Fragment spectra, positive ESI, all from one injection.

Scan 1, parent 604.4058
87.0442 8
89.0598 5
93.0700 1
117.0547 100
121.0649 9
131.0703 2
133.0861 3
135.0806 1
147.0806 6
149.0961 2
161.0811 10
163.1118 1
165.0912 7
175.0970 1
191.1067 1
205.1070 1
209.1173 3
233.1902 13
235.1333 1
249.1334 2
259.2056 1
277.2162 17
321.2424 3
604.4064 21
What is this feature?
C31H58NO10+; most likely C31H54O10 as [M+NH4]+. No structure assigned. Class: Benzene and substituted derivatives. Estimated probability 0.99. Retention time: 10.7 min.
Peak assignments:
  m/z 87.0442 C4H7O2+
  m/z 89.0598 C4H9O2+
  m/z 117.0547 C5H9O3+
  m/z 121.0649 C8H9O+
  m/z 147.0806 C10H11O+
  m/z 161.0811 C7H13O4+
  m/z 165.0912 C10H13O2+
  m/z 233.1902 C16H25O+
  m/z 277.2162 C18H29O2+
  m/z 604.4064 C31H58NO10+ (precursor)
Candidates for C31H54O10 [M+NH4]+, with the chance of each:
  17% COC(=O)COCCOCCOCCOCCOCCOCCOCCOc1ccc(C(C)(C)CC(C)(C)C)cc1 (in silico)
  10% CCCCCCCCc1ccc(OCCOCCOCCOCCOCCOCCOCCOCC(=O)OC)cc1
  73% other

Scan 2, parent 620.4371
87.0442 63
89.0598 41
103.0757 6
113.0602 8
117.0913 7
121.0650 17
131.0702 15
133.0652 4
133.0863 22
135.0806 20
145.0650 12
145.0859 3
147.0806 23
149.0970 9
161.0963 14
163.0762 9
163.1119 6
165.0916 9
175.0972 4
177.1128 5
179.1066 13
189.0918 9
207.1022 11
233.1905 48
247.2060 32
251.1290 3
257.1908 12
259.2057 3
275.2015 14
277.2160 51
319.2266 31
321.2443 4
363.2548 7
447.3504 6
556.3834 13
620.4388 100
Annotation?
Composition C32H62NO10+; not identified further. Estimated probability 0.97. Retention time: 10.8 min.
Peak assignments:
  m/z 87.0442 C4H7O2+
  m/z 89.0598 C4H9O2+
  m/z 103.0757 C5H11O2+
  m/z 113.0602 C6H9O2+
  m/z 117.0913 C6H13O2+
  m/z 121.0650 C8H9O+
  m/z 131.0702 C6H11O3+
  m/z 133.0652 C9H9O+
  m/z 133.0863 C6H13O3+
  m/z 135.0806 C9H11O+
  m/z 145.0650 C10H9O+
  m/z 145.0859 C7H13O3+
  m/z 147.0806 C10H11O+
  m/z 149.0970 C10H13O+
  m/z 161.0963 C11H13O+
  m/z 163.0762 C10H11O2+
  m/z 163.1119 C11H15O+
  m/z 165.0916 C10H13O2+
  m/z 175.0972 C8H15O4+
  m/z 177.1128 C8H17O4+
  m/z 179.1066 C11H15O2+
  m/z 189.0918 C12H13O2+
  m/z 207.1022 C12H15O3+
  m/z 233.1905 C16H25O+
  m/z 247.2060 C17H27O+
  m/z 251.1290 C14H19O4+
  m/z 257.1908 C18H25O+
  m/z 259.2057 C18H27O+
  m/z 275.2015 C18H27O2+
  m/z 277.2160 C18H29O2+
  m/z 319.2266 C20H31O3+
  m/z 321.2443 C20H33O3+
  m/z 556.3834 C30H54NO8+ (C2H8O2 lost)
  m/z 620.4388 C32H62NO10+ (precursor)

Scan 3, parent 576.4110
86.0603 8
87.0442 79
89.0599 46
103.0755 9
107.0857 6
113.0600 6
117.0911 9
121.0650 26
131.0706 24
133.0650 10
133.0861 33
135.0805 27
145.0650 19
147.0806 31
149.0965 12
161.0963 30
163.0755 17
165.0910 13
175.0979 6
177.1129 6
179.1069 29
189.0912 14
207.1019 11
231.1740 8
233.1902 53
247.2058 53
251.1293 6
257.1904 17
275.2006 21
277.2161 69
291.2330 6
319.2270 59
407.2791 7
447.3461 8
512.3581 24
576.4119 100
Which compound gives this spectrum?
Composition C30H58NO9+; not identified further. Estimated probability 0.91. Retention time: 10.8 min.
Peak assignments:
  m/z 87.0442 C4H7O2+
  m/z 89.0599 C4H9O2+
  m/z 103.0755 C5H11O2+
  m/z 107.0857 C8H11+
  m/z 113.0600 C6H9O2+
  m/z 117.0911 C6H13O2+
  m/z 121.0650 C8H9O+
  m/z 131.0706 C6H11O3+
  m/z 133.0650 C9H9O+
  m/z 133.0861 C6H13O3+
  m/z 135.0805 C9H11O+
  m/z 145.0650 C10H9O+
  m/z 147.0806 C10H11O+
  m/z 149.0965 C10H13O+
  m/z 161.0963 C11H13O+
  m/z 163.0755 C10H11O2+
  m/z 165.0910 C10H13O2+
  m/z 177.1129 C8H17O4+
  m/z 179.1069 C11H15O2+
  m/z 189.0912 C12H13O2+
  m/z 207.1019 C12H15O3+
  m/z 231.1740 C16H23O+
  m/z 233.1902 C16H25O+
  m/z 247.2058 C17H27O+
  m/z 257.1904 C18H25O+
  m/z 275.2006 C18H27O2+
  m/z 277.2161 C18H29O2+
  m/z 291.2330 C19H31O2+
  m/z 447.3461 C28H47O4+ (C2H11NO5 lost)
  m/z 512.3581 C28H50NO7+ (C2H8O2 lost)
  m/z 576.4119 C30H58NO9+ (precursor)

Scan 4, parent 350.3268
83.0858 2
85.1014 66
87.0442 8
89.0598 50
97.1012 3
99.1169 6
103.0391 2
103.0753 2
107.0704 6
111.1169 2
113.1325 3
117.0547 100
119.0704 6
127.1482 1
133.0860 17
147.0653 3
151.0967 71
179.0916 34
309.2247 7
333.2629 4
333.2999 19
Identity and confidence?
C19H44NO4+; most likely C19H40O4 as [M+NH4]+. No structure assigned. Class: Organooxygen compounds. Estimated probability 0.99. Retention time: 10.9 min.
Peak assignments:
  m/z 85.1014 C6H13+
  m/z 87.0442 C4H7O2+
  m/z 99.1169 C7H15+
  m/z 107.0704 C4H11O3+
  m/z 117.0547 C5H9O3+
  m/z 119.0704 C5H11O3+
  m/z 151.0967 C6H15O4+ (C13H29N lost)
  m/z 333.2999 C19H41O4+ (NH3 lost)
Candidates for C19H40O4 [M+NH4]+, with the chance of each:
  48% 2-[2-(2-tridecoxyethoxy)ethoxy]ethanol, CCCCCCCCCCCCCOCCOCCOCCO
  52% other

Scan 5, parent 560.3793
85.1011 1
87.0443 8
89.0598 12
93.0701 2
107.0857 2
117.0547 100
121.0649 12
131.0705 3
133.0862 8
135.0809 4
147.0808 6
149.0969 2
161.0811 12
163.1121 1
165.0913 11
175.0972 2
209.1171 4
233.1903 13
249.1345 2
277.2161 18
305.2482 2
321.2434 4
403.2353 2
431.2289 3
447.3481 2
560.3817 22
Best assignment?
C29H54NO9+; most likely C29H50O9 as [M+NH4]+. No structure assigned. Estimated probability 0.99. Retention time: 10.9 min.
Peak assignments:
  m/z 87.0443 C4H7O2+
  m/z 89.0598 C4H9O2+
  m/z 117.0547 C5H9O3+
  m/z 121.0649 C8H9O+
  m/z 133.0862 C6H13O3+
  m/z 147.0808 C10H11O+
  m/z 161.0811 C7H13O4+
  m/z 165.0913 C10H13O2+
  m/z 233.1903 C16H25O+
  m/z 277.2161 C18H29O2+
  m/z 560.3817 C29H54NO9+ (precursor)
Candidates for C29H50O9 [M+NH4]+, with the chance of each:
  22% COC(=O)COCCOCCOCCOCCOCCOCCOc1ccc(C(C)(C)CC(C)(C)C)cc1 (in silico)
  4% CCCCCCCCc1ccc(OCCOCCOCCOCCOCCOCCOCC(=O)OC)cc1
  74% other

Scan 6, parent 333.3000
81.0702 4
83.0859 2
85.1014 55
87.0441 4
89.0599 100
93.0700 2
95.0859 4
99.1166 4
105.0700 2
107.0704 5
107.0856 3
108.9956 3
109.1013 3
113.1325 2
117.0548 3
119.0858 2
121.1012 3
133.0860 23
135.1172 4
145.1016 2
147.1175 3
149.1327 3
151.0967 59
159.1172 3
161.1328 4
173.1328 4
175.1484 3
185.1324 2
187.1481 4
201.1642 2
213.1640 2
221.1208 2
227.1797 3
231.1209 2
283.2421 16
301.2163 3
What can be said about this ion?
Composition C19H41O4+; not identified further. Estimated probability 1.00. Retention time: 10.9 min.
Peak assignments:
  m/z 85.1014 C6H13+
  m/z 99.1166 C7H15+
  m/z 107.0704 C4H11O3+
  m/z 151.0967 C6H15O4+ (C13H26 lost)

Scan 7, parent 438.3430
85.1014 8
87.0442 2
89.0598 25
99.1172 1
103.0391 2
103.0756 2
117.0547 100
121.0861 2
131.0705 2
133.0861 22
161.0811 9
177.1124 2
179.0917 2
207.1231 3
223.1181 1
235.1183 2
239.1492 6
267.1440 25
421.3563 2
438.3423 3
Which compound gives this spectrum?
C22H48NO7+; most likely C22H44O7 as [M+NH4]+. No structure assigned. Estimated probability 0.98. Retention time: 11.0 min.
Peak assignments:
  m/z 85.1014 C6H13+
  m/z 89.0598 C4H9O2+
  m/z 117.0547 C5H9O3+
  m/z 133.0861 C6H13O3+
  m/z 161.0811 C7H13O4+
  m/z 239.1492 C10H23O6+ (C12H25NO lost)
  m/z 267.1440 C11H23O7+ (C11H25N lost)
  m/z 438.3423 C22H48NO7+ (precursor)
Candidates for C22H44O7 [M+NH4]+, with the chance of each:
  17% CCCCCCCCCCCOCCOCCOCCOCCOCC(=O)OC (in silico)
  83% other

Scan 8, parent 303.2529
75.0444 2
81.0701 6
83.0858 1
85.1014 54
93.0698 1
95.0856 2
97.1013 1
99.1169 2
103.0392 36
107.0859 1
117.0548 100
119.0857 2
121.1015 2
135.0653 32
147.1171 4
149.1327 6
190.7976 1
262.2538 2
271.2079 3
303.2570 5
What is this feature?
Composition C17H35O4+; not identified further. Estimated probability 1.00. Retention time: 11.0 min.
Peak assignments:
  m/z 81.0701 C6H9+
  m/z 85.1014 C6H13+
  m/z 103.0392 C4H7O3+
  m/z 117.0548 C5H9O3+ (C12H26O lost)
  m/z 135.0653 C5H11O4+ (C12H24 lost)
  m/z 147.1171 C11H15+ (C6H20O4 lost)
  m/z 149.1327 C11H17+ (C6H18O4 lost)
  m/z 303.2570 C17H35O4+ (precursor)

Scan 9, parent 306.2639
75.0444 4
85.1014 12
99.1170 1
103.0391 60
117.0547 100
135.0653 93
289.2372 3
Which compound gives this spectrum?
Composition C16H36NO4+; not identified further. Estimated probability 0.99. Retention time: 11.0 min.
Peak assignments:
  m/z 75.0444 C3H7O2+
  m/z 85.1014 C6H13+
  m/z 103.0391 C4H7O3+
  m/z 117.0547 C5H9O3+ (C11H27NO lost)
  m/z 135.0653 C5H11O4+ (C11H25N lost)

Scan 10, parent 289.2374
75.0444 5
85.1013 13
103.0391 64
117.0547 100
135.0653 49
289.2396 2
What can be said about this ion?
C16H33O4+; most likely C16H32O4 as [M+H]+. No structure assigned. Estimated probability 0.96. Retention time: 11.0 min.
Peak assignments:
  m/z 75.0444 C3H7O2+
  m/z 85.1013 C6H13+
  m/z 103.0391 C4H7O3+ (C12H26O lost)
  m/z 117.0547 C5H9O3+ (C11H24O lost)
  m/z 135.0653 C5H11O4+ (C11H22 lost)
  m/z 289.2396 C16H33O4+ (precursor)

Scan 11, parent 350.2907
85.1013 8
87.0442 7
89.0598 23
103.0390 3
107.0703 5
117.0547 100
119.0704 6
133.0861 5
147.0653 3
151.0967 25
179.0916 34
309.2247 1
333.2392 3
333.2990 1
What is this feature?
C18H40NO5+; most likely C18H36O5 as [M+NH4]+. No structure assigned. Class: Carboxylic acids and derivatives. Estimated probability 0.96. Retention time: 11.1 min.
Peak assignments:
  m/z 85.1013 C6H13+
  m/z 87.0442 C4H7O2+
  m/z 107.0703 C4H11O3+
  m/z 117.0547 C5H9O3+
  m/z 119.0704 C5H11O3+
  m/z 151.0967 C6H15O4+ (C12H25NO lost)
  m/z 179.0916 C7H15O5+ (C11H25N lost)
Candidates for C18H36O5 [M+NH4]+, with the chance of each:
  8% CCCCCCCCCCCOCCOCCOCC(=O)OC (in silico)
  4% CCCCCCCCCCCOCCOCCOCCOC=O (in silico)
  88% other

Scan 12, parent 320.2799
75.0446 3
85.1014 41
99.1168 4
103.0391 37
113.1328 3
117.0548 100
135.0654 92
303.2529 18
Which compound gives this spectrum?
Composition C17H38NO4+; not identified further. Estimated probability 0.99. Retention time: 11.1 min.
Peak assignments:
  m/z 85.1014 C6H13+
  m/z 99.1168 C7H15+
  m/z 103.0391 C4H7O3+
  m/z 117.0548 C5H9O3+
  m/z 135.0654 C5H11O4+ (C12H27N lost)
  m/z 303.2529 C17H35O4+ (NH3 lost)

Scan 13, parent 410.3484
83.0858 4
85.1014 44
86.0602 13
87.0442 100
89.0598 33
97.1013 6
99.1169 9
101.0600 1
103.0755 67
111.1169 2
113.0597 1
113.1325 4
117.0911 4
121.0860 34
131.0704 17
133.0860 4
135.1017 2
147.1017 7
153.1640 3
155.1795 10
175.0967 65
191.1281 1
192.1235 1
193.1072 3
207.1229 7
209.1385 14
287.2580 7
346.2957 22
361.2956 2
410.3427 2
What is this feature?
Composition C21H48NO6+; not identified further. Estimated probability 0.91. Retention time: 11.1 min.
Peak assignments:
  m/z 85.1014 C6H13+
  m/z 87.0442 C4H7O2+
  m/z 97.1013 C7H13+
  m/z 99.1169 C7H15+
  m/z 103.0755 C5H11O2+
  m/z 121.0860 C5H13O3+
  m/z 131.0704 C6H11O3+
  m/z 147.1017 C7H15O3+
  m/z 155.1795 C11H23+
  m/z 175.0967 C8H15O4+
  m/z 207.1229 C9H19O5+
  m/z 209.1385 C9H21O5+
  m/z 346.2957 C19H40NO4+ (C2H8O2 lost)

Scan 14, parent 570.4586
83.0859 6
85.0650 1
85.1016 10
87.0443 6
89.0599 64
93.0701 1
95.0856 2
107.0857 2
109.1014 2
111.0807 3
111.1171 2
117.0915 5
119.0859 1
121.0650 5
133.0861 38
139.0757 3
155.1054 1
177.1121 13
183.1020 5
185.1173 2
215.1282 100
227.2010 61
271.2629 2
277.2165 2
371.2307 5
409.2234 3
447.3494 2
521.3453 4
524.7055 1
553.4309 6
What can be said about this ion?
C29H64NO9+; most likely C29H60O9 as [M+NH4]+. No structure assigned. Class: Organooxygen compounds. Estimated probability 0.99. Retention time: 11.1 min.
Peak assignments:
  m/z 83.0859 C6H11+
  m/z 85.1016 C6H13+
  m/z 87.0443 C4H7O2+
  m/z 89.0599 C4H9O2+
  m/z 117.0915 C6H13O2+
  m/z 121.0650 C8H9O+
  m/z 133.0861 C6H13O3+
  m/z 177.1121 C8H17O4+
  m/z 183.1020 C10H15O3+
  m/z 215.1282 C11H19O4+
  m/z 227.2010 C14H27O2+
  m/z 553.4309 C29H61O9+ (NH3 lost)
Candidates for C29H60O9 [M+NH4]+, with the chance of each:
  37% CCCCCCCCCCCCCOCCOCCOCCOCCOCCOCCOCCOCCO
  5% CC(C)CCCCCCCCCCOCCOCCOCCOCCOCCOCCOCCOCCO
  58% other

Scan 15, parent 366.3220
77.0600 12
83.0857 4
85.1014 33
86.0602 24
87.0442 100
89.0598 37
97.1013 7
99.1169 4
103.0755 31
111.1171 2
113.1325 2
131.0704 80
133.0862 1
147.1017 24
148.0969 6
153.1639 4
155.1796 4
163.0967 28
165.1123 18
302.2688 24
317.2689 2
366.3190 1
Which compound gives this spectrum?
Composition C19H44NO5+; not identified further. Class: Organooxygen compounds. Estimated probability 0.96. Retention time: 11.1 min.
Peak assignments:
  m/z 77.0600 C3H9O2+
  m/z 83.0857 C6H11+
  m/z 85.1014 C6H13+
  m/z 87.0442 C4H7O2+
  m/z 97.1013 C7H13+
  m/z 99.1169 C7H15+
  m/z 103.0755 C5H11O2+
  m/z 131.0704 C6H11O3+
  m/z 147.1017 C7H15O3+
  m/z 153.1639 C11H21+
  m/z 163.0967 C7H15O4+
  m/z 165.1123 C7H17O4+
  m/z 302.2688 C17H36NO3+ (C2H8O2 lost)
  m/z 366.3190 C19H44NO5+ (precursor)

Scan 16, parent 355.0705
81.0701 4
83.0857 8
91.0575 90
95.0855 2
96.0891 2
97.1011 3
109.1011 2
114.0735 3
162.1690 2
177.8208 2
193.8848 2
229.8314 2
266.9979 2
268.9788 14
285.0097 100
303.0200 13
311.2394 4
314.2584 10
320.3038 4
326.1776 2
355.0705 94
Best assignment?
Not annotated. Retention time: 11.2 min.

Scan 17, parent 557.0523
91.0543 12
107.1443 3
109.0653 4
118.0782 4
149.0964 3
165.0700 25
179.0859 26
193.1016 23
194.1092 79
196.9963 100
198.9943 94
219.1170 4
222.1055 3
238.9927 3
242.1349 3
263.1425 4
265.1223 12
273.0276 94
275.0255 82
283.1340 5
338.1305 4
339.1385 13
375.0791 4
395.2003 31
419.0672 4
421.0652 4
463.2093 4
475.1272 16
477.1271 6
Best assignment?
No annotation. Retention time: 11.3 min.

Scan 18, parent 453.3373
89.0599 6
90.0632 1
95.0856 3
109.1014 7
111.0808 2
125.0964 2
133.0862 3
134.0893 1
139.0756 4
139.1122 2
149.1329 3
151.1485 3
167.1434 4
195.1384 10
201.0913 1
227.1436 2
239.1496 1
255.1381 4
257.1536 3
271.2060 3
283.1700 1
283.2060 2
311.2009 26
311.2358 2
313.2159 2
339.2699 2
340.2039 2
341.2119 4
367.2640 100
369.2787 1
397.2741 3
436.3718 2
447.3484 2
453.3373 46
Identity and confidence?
Composition C30H45O3+; not identified further. Estimated probability 0.97. Retention time: 11.3 min.
Peak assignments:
  m/z 109.1014 C8H13+
  m/z 167.1434 C11H19O+
  m/z 195.1384 C12H19O2+
  m/z 311.2009 C21H27O2+ (C9H18O lost)
  m/z 367.2640 C25H35O2+ (C5H10O lost)
  m/z 453.3373 C30H45O3+ (precursor)

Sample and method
Source given for the study: environmental samples
Instrument: Q Exactive
Run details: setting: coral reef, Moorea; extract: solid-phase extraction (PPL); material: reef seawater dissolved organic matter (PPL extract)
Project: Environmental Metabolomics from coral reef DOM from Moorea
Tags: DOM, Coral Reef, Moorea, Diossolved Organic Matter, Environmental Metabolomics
